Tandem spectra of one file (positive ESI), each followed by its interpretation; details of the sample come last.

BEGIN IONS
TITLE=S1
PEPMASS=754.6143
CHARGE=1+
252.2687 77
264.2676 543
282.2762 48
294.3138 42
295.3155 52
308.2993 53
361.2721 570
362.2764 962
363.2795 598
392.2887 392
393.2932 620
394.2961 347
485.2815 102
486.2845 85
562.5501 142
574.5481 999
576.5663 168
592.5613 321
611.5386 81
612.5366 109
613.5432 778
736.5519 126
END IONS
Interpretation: HexCer 18:1;O2/20:1, C44H83NO8, [M+H]+; hexosylceramide by its class-specific fragments. Elutes at 436 s.

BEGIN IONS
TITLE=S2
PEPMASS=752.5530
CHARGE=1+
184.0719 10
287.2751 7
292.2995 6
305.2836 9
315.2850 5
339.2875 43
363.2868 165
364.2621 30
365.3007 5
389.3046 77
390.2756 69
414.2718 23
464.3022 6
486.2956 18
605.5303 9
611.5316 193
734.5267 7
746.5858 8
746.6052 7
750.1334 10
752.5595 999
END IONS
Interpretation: Fragment formulas: 486.2956 C25H45NO6P+, 389.3046 C25H41O3+, 363.2868 C23H39O3+, 339.2875 C21H39O3+. Ion formula C43H79NO7P+; adduct and structure open. Likely class: Glycerophospholipids. Estimated probability 0.98. Elutes at 423 s.

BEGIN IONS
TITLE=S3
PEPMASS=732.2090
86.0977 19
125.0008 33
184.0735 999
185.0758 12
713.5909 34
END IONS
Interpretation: No confident match or formula. Elutes at 395 s.

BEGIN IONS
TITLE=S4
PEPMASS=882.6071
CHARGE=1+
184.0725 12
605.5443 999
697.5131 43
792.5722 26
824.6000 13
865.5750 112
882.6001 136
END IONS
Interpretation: Ion C45H89NO13P+, likely [M+NH4]+ of C45H85O13P; structure open. Likely class: Glycerophospholipids. Estimated probability 1.00. Elutes at 389 s.

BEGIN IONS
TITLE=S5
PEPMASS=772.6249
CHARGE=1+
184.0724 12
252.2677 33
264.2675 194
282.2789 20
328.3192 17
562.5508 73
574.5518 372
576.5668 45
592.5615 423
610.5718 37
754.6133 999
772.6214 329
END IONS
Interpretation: [M+H]+ of HexCer 38:1;O3, C44H85NO9. Estimated probability 0.98. Elutes at 437 s.

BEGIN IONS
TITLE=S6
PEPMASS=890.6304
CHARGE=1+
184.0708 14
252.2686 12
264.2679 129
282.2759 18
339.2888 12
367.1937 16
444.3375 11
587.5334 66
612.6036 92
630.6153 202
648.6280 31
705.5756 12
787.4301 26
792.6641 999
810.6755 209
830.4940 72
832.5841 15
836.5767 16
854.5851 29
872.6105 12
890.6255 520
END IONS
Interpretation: [M+H]+ of C48H91NO11S. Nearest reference: SHexCer 42:2;O2; the fit is partial. Belongs to sulfatide. Elutes at 417 s.

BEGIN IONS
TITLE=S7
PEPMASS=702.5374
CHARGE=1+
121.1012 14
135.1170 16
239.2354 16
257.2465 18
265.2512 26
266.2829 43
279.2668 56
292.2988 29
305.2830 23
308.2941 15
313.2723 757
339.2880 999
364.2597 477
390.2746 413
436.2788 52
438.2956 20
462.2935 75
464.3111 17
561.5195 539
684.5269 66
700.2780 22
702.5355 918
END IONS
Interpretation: Main product ions: 364.2597 C18H39NO4P+, 339.2880 C21H39O3+, 313.2723 C19H37O3+. [M+H]+ of C39H76NO7P. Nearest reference: PE O-34:2; the fit is partial. Belongs to ether phosphatidylethanolamine. Elutes at 427 s.

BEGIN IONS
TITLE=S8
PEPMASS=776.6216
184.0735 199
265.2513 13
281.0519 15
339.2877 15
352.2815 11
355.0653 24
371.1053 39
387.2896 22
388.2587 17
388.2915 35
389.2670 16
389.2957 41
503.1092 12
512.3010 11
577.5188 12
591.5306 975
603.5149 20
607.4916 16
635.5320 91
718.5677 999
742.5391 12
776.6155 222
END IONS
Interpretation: Unknown. Elutes at 388 s.

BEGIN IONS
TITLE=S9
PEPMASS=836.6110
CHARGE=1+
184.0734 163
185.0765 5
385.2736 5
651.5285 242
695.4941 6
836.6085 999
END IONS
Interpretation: Peaks explained: 651.5285 C36H76O7P+, 184.0734 C5H15NO4P+. Level 3: PC 40:5 | C48H86NO8P | [M+H]+. Elutes at 397 s.

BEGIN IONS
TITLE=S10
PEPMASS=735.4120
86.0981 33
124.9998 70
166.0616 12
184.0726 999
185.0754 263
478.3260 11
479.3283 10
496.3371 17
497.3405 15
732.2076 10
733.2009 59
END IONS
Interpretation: No annotation. Elutes at 393 s.

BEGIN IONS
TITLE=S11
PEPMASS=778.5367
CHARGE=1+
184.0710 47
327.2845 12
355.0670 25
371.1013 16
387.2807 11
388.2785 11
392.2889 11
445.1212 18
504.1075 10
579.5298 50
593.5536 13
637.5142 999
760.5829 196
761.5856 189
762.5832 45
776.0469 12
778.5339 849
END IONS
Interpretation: Lipid: PE 39:6 (C44H76NO8P, [M+H]+). Sum composition; the individual chains are not resolved. Elutes at 399 s.

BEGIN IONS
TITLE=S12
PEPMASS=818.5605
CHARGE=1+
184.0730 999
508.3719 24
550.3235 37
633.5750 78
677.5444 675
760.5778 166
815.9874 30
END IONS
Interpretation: Ion formula C47H81NO8P+; adduct and structure open. Likely class: Glycerophospholipids. Estimated probability 0.96. Elutes at 420 s.

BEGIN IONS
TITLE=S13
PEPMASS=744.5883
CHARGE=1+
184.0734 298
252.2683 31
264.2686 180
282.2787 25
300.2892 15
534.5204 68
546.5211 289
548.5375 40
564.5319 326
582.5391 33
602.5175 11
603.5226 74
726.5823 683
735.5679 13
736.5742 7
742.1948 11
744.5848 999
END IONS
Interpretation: Ion C42H83NO7P+; neutral C42H82NO7P, RDBE 3; structure open. Elutes at 396 s.

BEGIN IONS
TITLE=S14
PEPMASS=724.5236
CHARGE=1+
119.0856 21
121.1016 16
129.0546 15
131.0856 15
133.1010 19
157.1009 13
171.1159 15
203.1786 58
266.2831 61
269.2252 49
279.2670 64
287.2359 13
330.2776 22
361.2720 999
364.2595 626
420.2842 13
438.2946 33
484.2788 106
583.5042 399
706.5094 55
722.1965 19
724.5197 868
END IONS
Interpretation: Fragment formulas: 484.2788 C25H43NO6P+, 364.2595 C18H39NO4P+, 361.2720 C23H37O3+, 279.2670 C19H35O+. PE O-36:5, C41H74NO7P, [M+H]+ (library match). Belongs to ether phosphatidylethanolamine. Elutes at 403 s.

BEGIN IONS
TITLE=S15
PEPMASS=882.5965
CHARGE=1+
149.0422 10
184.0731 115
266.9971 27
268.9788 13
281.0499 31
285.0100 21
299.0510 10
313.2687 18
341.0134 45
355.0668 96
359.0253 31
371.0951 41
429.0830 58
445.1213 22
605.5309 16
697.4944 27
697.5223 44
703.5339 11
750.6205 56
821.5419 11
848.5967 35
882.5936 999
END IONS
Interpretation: Main product ions: 697.5223 C47H69O4+, 697.4944 C43H70O5P+, 184.0731 C5H15NO4P+. Lipid: PC 44:10 (C52H84NO8P, [M+H]+). Elutes at 374 s.

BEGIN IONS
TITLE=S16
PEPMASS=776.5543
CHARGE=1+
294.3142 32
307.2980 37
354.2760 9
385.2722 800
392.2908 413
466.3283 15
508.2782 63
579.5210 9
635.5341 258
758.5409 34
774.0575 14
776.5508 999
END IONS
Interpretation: Level 3: C45H78NO7P | [M+H]+ | PE O-40:7 or isomer. Compound class: ether phosphatidylethanolamine. Elutes at 433 s.

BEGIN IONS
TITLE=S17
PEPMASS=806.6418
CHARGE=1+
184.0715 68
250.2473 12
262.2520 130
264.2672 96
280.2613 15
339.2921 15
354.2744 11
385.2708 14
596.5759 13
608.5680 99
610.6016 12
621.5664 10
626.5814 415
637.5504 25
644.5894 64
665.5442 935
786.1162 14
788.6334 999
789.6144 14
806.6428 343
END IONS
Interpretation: Ion C48H88NO8+, likely [M+H]+ of C48H87NO8; structure open. Likely class: Sphingolipids. Estimated probability 0.96. Elutes at 432 s.

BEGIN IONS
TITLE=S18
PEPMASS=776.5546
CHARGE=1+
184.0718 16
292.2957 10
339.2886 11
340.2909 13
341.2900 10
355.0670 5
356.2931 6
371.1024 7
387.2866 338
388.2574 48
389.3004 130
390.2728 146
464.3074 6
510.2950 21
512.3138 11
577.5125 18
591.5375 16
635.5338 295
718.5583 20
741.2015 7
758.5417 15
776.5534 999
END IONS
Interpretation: Ion formula C45H79NO7P+; adduct and structure open. Likely class: Glycerophospholipids. Estimated probability 0.99. Elutes at 408 s.

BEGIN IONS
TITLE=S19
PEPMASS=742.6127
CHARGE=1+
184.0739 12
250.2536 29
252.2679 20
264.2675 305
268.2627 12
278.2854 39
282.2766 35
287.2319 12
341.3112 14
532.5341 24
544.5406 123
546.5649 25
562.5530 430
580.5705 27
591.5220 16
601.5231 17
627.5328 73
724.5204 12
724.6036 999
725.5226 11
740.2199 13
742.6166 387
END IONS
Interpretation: Head-group and chain ions give hexosylceramide: HexCer 18:1;O2/19:0, C43H83NO8, [M+H]+. Double-bond positions are not determined. Elutes at 428 s.

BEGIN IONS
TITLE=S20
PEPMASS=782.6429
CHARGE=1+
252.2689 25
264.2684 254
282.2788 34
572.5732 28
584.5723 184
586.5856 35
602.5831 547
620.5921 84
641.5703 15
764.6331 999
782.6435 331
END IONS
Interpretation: Fragment formulas: 764.6331 C46H86NO7+, 602.5831 C40H76NO2+. Ion formula C46H88NO8+; adduct and structure open. Likely class: Sphingolipids. Estimated probability 1.00. Elutes at 447 s.

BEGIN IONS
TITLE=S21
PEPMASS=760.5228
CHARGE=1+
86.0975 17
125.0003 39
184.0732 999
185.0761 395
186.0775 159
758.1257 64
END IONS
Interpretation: Level 3: PC O-36:8 | C44H74NO7P | [M+H]+. Only the total of carbons and double bonds is known. Elutes at 375 s.

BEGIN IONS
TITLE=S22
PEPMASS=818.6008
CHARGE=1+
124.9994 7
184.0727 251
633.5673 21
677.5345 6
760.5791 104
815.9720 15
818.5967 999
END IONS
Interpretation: Lipid: PC O-40:7 (C48H84NO7P, [M+H]+). Elutes at 394 s.

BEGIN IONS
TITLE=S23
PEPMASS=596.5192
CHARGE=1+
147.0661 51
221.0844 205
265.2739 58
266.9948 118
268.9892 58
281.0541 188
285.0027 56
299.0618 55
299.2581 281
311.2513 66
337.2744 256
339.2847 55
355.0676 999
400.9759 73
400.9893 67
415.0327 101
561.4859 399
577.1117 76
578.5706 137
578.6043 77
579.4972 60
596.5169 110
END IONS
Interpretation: Assigned ions: 579.4972 C36H67O5+, 561.4859 C36H65O4+, 337.2744 C21H37O3+, 299.2581 C18H35O3+, 147.0661 C6H11O4+. Formula only (level 4): ion C36H70NO5+; adduct uncertain. Elutes at 443 s.

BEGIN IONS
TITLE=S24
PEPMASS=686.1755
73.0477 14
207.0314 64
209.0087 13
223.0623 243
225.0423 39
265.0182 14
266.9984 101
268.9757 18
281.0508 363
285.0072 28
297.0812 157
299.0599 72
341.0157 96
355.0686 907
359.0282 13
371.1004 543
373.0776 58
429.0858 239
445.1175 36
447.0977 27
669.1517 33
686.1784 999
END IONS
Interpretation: Not annotated. Elutes at 377 s.

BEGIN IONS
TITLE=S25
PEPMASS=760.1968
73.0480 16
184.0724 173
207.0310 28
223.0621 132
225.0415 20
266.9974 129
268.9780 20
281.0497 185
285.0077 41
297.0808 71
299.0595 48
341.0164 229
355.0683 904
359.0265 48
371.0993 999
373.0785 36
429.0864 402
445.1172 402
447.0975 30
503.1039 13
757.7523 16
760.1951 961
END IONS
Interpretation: Unassigned. Elutes at 408 s.

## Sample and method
Method: positive ion mode
Run type: pooled QC
Data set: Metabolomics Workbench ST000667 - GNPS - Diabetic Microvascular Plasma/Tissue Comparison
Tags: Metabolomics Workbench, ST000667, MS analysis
